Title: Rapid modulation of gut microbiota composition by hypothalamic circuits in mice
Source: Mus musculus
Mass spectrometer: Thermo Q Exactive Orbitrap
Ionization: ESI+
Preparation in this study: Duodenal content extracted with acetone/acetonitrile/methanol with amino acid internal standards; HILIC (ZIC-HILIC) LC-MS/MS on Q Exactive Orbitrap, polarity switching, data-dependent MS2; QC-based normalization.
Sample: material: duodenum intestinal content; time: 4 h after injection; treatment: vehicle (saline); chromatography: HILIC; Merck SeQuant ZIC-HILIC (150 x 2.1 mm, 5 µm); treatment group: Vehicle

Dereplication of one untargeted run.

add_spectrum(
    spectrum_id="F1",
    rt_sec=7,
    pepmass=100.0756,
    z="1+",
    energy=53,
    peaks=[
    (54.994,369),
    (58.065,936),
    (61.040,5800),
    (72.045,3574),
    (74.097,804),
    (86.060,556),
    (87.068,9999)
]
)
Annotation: The ion is C5H10NO+. Estimated probability 0.90.

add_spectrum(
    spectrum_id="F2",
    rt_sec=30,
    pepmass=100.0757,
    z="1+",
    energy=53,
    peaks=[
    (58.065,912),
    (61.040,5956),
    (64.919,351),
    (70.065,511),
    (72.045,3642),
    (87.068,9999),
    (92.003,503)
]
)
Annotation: The ion is C5H10NO+. Estimated probability 0.90.

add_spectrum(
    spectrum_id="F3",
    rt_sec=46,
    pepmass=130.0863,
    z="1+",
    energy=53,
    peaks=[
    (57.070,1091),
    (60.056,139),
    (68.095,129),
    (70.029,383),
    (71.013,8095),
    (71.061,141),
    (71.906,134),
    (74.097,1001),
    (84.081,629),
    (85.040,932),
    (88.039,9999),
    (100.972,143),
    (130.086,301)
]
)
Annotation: Likely formula C6H11NO2 ([M+H]+, ion C6H12NO2+). Estimated probability 0.95.
Structure candidates for C6H11NO2 [M+H]+, most likely first: CC(C)NC(=O)C=CO (in silico): 0.09 | 3-propoxyprop-2-enamide, CCCOC=CC(N)=O: 0.03 | 3-hydroxy-N-propylprop-2-enamide, CCCNC(=O)C=CO: 0.03 | not listed: 0.85

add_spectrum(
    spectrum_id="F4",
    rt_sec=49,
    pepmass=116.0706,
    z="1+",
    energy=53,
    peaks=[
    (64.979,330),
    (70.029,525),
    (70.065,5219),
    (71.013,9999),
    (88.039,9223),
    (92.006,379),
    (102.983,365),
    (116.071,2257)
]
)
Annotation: Likely formula C5H9NO2 ([M+H]+, ion C5H10NO2+). Estimated probability 0.97.

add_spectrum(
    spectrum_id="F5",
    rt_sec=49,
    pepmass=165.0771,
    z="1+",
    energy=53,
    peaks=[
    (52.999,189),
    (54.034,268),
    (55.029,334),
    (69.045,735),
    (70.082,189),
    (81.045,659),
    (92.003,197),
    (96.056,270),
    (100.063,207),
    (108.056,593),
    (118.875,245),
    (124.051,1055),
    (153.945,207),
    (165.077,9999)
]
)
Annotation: The ion is C7H9N4O+. Likely class: Imidazopyrimidines. Estimated probability 1.00.

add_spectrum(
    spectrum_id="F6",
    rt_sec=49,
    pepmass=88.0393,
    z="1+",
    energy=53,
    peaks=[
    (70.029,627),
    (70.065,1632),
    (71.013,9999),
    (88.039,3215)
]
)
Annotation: The ion is C3H6NO2+. Estimated probability 1.00.

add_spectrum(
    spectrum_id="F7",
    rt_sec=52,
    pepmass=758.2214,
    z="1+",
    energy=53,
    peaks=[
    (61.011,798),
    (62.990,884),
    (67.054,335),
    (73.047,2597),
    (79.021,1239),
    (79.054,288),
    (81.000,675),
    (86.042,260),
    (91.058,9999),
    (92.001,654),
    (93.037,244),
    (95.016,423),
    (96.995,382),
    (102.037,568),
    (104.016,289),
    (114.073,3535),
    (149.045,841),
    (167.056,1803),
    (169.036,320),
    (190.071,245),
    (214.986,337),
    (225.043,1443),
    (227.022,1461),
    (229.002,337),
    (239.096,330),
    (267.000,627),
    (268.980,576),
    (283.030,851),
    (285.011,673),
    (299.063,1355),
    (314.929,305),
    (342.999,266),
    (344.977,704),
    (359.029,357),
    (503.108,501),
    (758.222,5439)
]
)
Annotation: Unassigned.

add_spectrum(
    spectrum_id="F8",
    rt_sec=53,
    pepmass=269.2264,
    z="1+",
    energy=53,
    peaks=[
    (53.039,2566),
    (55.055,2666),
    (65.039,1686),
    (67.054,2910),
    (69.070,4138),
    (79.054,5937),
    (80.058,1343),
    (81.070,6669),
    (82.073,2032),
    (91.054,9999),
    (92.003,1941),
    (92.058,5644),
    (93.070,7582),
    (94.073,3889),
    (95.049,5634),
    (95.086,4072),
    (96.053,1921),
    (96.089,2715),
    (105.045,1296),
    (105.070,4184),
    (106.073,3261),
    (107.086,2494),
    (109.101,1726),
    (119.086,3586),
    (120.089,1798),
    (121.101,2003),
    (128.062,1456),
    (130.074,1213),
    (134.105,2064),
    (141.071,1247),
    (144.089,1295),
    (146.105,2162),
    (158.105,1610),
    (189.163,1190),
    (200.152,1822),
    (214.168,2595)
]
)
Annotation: The ion is C20H29+. Estimated probability 0.91.
Structure candidates for C20H28 [M+H]+, most likely first: Anhydrovitamin A, C=CC(C)=CC=CC(C)=CC=C1C(C)=CCCC1(C)C: 0.04 | 2,6,11,15-tetramethylhexadeca-2,4,6,8,10,12,14-heptaene, CC(C)=CC=CC(C)=CC=CC=C(C)C=CC=C(C)C: 0.04 | icos-3-en-1,8,19-triyne, C#CC=CCCCC#CCCCCCCCCCC#C: 0.03 | not listed: 0.89

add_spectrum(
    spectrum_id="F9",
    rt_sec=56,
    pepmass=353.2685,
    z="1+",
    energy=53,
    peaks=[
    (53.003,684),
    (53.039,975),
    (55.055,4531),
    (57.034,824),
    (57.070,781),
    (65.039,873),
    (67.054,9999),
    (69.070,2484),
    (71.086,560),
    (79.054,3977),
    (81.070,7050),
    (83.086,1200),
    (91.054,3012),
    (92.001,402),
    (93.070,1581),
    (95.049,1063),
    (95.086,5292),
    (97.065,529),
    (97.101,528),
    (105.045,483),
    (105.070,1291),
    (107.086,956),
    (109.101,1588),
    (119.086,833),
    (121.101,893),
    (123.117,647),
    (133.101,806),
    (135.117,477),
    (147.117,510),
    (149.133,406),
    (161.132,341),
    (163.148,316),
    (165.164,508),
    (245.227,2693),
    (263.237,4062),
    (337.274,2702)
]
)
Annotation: The ion is C21H37O4+. Estimated probability 1.00.

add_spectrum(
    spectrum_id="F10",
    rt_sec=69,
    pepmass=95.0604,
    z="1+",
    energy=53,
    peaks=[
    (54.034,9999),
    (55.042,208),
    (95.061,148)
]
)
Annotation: The ion is C5H7N2+. Estimated probability 1.00.

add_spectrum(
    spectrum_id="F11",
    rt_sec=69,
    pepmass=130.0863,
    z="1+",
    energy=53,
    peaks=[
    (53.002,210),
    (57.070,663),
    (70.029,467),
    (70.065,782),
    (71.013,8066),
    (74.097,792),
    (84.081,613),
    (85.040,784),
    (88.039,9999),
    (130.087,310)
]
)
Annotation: The ion is C6H12NO2+. Estimated probability 1.00.

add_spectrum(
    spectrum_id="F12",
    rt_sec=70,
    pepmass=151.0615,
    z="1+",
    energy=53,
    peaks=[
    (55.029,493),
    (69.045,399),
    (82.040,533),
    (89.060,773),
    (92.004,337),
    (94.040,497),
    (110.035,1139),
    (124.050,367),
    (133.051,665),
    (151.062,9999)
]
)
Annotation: The ion is C6H7N4O+. Likely class: Imidazopyrimidines. Estimated probability 1.00.

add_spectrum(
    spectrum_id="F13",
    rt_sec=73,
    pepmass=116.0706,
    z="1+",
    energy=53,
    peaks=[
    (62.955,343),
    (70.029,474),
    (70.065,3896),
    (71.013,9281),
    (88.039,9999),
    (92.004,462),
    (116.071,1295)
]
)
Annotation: Likely formula C5H9NO2 ([M+H]+, ion C5H10NO2+). Estimated probability 0.97.

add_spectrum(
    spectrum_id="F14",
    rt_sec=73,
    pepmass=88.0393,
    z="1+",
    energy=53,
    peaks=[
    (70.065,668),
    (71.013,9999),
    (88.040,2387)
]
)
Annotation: The ion is C3H6NO2+. Estimated probability 1.00.

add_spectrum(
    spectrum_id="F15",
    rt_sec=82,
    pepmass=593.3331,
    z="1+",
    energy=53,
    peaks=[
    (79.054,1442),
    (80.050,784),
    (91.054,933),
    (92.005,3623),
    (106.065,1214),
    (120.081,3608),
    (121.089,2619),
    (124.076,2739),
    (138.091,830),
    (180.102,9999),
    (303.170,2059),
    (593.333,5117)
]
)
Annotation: The ion is C33H45N4O6+. Likely class: Tetrapyrroles and derivatives. Estimated probability 0.91.

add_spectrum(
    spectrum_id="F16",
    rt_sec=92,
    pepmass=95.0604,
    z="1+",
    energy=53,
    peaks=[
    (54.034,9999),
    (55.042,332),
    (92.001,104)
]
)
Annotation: The ion is C5H7N2+. Estimated probability 0.97.

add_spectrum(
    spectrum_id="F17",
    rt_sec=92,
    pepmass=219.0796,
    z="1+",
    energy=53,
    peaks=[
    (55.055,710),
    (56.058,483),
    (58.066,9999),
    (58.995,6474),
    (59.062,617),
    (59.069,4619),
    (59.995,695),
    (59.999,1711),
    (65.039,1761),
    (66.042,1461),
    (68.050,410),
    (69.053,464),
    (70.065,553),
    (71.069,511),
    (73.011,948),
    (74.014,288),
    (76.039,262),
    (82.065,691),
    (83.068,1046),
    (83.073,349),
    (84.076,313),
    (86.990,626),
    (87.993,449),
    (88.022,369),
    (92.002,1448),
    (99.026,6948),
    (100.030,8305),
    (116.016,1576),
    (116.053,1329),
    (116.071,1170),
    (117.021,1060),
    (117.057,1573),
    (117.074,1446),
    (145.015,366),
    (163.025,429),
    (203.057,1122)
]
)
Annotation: Likely formula C8H14N2O3S ([M+H]+, ion C8H15N2O3S+). Likely class: Carboxylic acids and derivatives. Estimated probability 0.95.
Structure candidates for C8H14N2O3S [M+H]+, most likely first: CC1(C)NC(C(=O)NCC(=O)O)CS1 (in silico): 0.12 | CCC1NC(C(=O)NCC(=O)O)CS1 (in silico): 0.05 | not listed: 0.83

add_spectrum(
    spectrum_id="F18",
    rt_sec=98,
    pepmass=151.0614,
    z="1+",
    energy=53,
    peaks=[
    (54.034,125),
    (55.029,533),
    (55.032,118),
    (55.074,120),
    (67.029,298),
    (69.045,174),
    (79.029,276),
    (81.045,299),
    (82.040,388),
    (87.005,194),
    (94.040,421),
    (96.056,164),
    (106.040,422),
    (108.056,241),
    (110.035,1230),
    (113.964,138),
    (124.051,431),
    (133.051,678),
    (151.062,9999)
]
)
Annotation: The ion is C6H7N4O+. Likely class: Imidazopyrimidines. Estimated probability 1.00.
